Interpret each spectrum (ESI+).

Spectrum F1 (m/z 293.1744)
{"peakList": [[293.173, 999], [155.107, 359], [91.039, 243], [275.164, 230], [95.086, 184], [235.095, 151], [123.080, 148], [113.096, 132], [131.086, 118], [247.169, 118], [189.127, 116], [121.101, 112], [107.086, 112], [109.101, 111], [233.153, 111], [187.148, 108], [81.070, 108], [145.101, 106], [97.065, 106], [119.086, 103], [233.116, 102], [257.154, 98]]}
Best ion formula, uncertain: C17H25O4+. RT 488 s.
Peak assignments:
- 293.173 precursor
- 275.164 C17H23O3+ (loss of H2O)
- 257.154 C17H21O2+ (loss of 2 H2O)
- 247.169 C16H23O2+ (loss of CH2O2)
- 233.153 C15H21O2+ (loss of C2H4O2)
- 189.127 C13H17O+ (loss of C4H8O3)
- 187.148 C14H19+ (loss of C3H6O4)
- 155.107 C9H15O2+ (loss of C8H10O2)
- 145.101 C11H13+ (loss of C6H12O4)
- 131.086 C10H11+ (loss of C7H14O4)
- 121.101 C9H13+ (loss of C8H12O4)
- 119.086 C9H11+ (loss of C8H14O4)
- 113.096 C7H13O+ (loss of C10H12O3)
- 109.101 C8H13+ (loss of C9H12O4)
- 107.086 C8H11+ (loss of C9H14O4)
- 97.065 C6H9O+ (loss of C11H16O3)
- 95.086 C7H11+ (loss of C10H14O4)
- 91.039 C3H7O3+
- 81.070 C6H9+

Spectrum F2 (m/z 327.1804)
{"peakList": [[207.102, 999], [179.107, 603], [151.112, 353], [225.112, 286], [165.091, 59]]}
Composition C17H27O6+; not identified further. RT 487 s.
Peak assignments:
- 225.112 C12H17O4+ (loss of C5H10O2)
- 207.102 C12H15O3+ (loss of C5H12O3)
- 179.107 C11H15O2+ (loss of C6H12O4)
- 165.091 C10H13O2+ (loss of C7H14O4)
- 151.112 C10H15O+ (loss of C7H12O5)

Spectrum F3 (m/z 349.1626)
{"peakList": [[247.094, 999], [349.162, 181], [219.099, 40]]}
Likely formula C17H26O6 ([M+Na]+, ion C17H26NaO6+). RT 489 s.
Peak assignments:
- 349.162 precursor
- 247.094 C12H16NaO4+ (loss of C5H10O2)
- 219.099 C11H16NaO3+ (loss of C6H10O3)

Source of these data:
Source given for the study: environmental samples
MS platform: Q Exactive
Study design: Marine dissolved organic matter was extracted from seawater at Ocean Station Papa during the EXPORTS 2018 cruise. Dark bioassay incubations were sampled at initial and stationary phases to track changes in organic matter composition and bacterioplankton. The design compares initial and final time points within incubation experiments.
Preparation in this study: Seawater filtered (0.2 um Sterivex), acidified to pH 2, extracted on PPL cartridges, eluted with methanol; analysed by UHPLC-Q Exactive orbitrap LC-MS/MS.
Time: initial
Setting: dark incubation experiment
Extract: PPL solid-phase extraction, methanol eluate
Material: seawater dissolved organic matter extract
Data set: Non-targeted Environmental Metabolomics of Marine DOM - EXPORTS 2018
